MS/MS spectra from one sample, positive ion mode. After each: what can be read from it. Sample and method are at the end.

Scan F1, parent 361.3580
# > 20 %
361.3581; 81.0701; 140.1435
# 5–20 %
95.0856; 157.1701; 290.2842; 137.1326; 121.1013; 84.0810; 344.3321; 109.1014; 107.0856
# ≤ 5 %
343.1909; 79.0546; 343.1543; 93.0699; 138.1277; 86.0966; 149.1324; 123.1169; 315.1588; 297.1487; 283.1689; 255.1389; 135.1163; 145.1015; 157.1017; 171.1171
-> Likely formula C24H44N2 ([M+H]+, ion C24H45N2+). Retention time: 7.8 min.
Ranked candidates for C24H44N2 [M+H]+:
- CC(C)=CCCC(C)=CCCC(C)=CCN(CC=C(C)C)CCCCN (in silico) 0.21
- something else 0.79
Peaks:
- 361.3581 = C24H45N2+ (precursor)
- 344.3321 = C24H42N+ (loss of NH3)
- 290.2842 = C20H36N+ (loss of C4H9N)
- 157.1701 = C9H21N2+
- 149.1324 = C11H17+
- 140.1435 = C9H18N+
- 138.1277 = C9H16N+
- 137.1326 = C10H17+
- 123.1169 = C9H15+
- 121.1013 = C9H13+
- 109.1014 = C8H13+
- 107.0856 = C8H11+
- 95.0856 = C7H11+
- 93.0699 = C7H9+
- 86.0966 = C5H12N+
- 84.0810 = C5H10N+
- 81.0701 = C6H9+
- 79.0546 = C6H7+

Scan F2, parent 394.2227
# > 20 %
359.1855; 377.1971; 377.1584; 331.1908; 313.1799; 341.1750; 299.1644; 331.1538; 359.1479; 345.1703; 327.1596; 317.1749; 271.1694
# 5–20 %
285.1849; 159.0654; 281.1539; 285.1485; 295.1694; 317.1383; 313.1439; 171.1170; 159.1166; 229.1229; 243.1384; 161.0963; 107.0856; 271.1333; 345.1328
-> Likely formula C21H28O6 ([M+NH4]+, ion C21H32NO6+). Retention time: 7.8 min.
Peaks:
- 377.1971 = C21H29O6+ (loss of NH3)
- 359.1855 = C21H27O5+ (loss of H2O + NH3)
- 345.1703 = C20H25O5+ (loss of CH7NO)
- 341.1750 = C21H25O4+ (loss of 2 H2O + NH3)
- 331.1908 = C20H27O4+ (loss of CH5NO2)
- 331.1538 = C19H23O5+ (loss of C2H9NO)
- 327.1596 = C20H23O4+ (loss of CH9NO2)
- 317.1749 = C19H25O4+ (loss of C2H7NO2)
- 317.1383 = C18H21O5+ (loss of C3H11NO)
- 313.1799 = C20H25O3+ (loss of CH7NO3)
- 313.1439 = C19H21O4+ (loss of C2H11NO2)
- 299.1644 = C19H23O3+ (loss of C2H9NO3)
- 295.1694 = C20H23O2+ (loss of CH9NO4)
- 285.1849 = C19H25O2+
- 285.1485 = C18H21O3+
- 281.1539 = C19H21O2+
- 271.1694 = C18H23O2+
- 243.1384 = C16H19O2+
- 229.1229 = C15H17O2+
- 171.1170 = C13H15+
- 161.0963 = C11H13O+
- 159.1166 = C12H15+
- 159.0654 = C7H11O4+
- 107.0856 = C8H11+

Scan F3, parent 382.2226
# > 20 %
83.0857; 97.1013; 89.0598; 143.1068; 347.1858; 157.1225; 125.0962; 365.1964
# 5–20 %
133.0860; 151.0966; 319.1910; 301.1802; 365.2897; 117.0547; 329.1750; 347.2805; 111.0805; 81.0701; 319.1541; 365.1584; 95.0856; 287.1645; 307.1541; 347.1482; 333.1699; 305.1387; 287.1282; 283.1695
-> Likely formula C20H28O6 ([M+NH4]+, ion C20H32NO6+). Retention time: 7.8 min.
Peaks:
- 365.1964 = C20H29O6+ (loss of NH3)
- 347.1858 = C20H27O5+ (loss of H2O + NH3)
- 333.1699 = C19H25O5+ (loss of CH7NO)
- 329.1750 = C20H25O4+ (loss of 2 H2O + NH3)
- 319.1910 = C19H27O4+ (loss of CH5NO2)
- 319.1541 = C18H23O5+ (loss of C2H9NO)
- 307.1541 = C17H23O5+ (loss of C3H9NO)
- 305.1387 = C17H21O5+ (loss of C3H11NO)
- 301.1802 = C19H25O3+ (loss of CH7NO3)
- 287.1645 = C18H23O3+ (loss of C2H9NO3)
- 287.1282 = C17H19O4+ (loss of C3H13NO2)
- 283.1695 = C19H23O2+ (loss of CH9NO4)
- 157.1225 = C9H17O2+
- 151.0966 = C6H15O4+
- 143.1068 = C8H15O2+
- 133.0860 = C6H13O3+
- 125.0962 = C8H13O+
- 117.0547 = C5H9O3+
- 111.0805 = C7H11O+
- 97.1013 = C7H13+
- 95.0856 = C7H11+
- 89.0598 = C4H9O2+
- 83.0857 = C6H11+
- 81.0701 = C6H9+

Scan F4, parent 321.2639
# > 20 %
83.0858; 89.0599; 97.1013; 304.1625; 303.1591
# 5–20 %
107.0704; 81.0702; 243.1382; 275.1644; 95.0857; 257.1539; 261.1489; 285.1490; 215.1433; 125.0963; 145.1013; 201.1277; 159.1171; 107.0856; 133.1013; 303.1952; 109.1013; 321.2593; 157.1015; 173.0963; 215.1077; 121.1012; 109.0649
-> Likely formula C17H36O5 ([M+H]+, ion C17H37O5+). Retention time: 7.8 min.
Peaks:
- 159.1171 = C12H15+
- 145.1013 = C11H13+
- 133.1013 = C10H13+
- 125.0963 = C8H13O+
- 121.1012 = C9H13+
- 109.1013 = C8H13+
- 109.0649 = C7H9O+
- 107.0856 = C8H11+
- 107.0704 = C4H11O3+
- 97.1013 = C7H13+
- 95.0857 = C7H11+
- 83.0858 = C6H11+
- 81.0702 = C6H9+

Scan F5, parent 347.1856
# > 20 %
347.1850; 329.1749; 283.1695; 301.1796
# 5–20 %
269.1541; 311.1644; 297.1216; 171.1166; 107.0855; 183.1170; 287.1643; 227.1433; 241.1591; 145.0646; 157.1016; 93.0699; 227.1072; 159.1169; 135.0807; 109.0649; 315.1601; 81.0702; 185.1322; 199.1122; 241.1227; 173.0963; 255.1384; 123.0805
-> The ion is C20H27O5+. Retention time: 7.8 min.
Peaks:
- 347.1850 = C20H27O5+ (precursor)
- 329.1749 = C20H25O4+ (loss of H2O)
- 315.1601 = C19H23O4+ (loss of CH4O)
- 311.1644 = C20H23O3+ (loss of 2 H2O)
- 301.1796 = C19H25O3+ (loss of CH2O2)
- 287.1643 = C18H23O3+ (loss of C2H4O2)
- 283.1695 = C19H23O2+ (loss of CH2O2 + H2O)
- 269.1541 = C18H21O2+ (loss of C2H6O3)
- 255.1384 = C17H19O2+ (loss of C3H8O3)
- 241.1591 = C17H21O+
- 241.1227 = C16H17O2+
- 227.1433 = C16H19O+
- 227.1072 = C15H15O2+
- 199.1122 = C14H15O+
- 185.1322 = C14H17+
- 183.1170 = C14H15+
- 173.0963 = C12H13O+
- 171.1166 = C13H15+
- 159.1169 = C12H15+
- 157.1016 = C12H13+
- 145.0646 = C10H9O+
- 135.0807 = C9H11O+
- 123.0805 = C8H11O+
- 109.0649 = C7H9O+
- 107.0855 = C8H11+
- 93.0699 = C7H9+
- 81.0702 = C6H9+

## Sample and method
Source given for the study: Ocean Environmental Samples
Instrument: Q Exactive
Study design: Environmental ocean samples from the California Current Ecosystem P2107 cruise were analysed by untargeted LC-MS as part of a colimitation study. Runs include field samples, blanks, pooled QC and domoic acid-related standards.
Sample metadata: method: Q Exactive
Dataset: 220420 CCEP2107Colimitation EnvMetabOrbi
Tags: Ocean
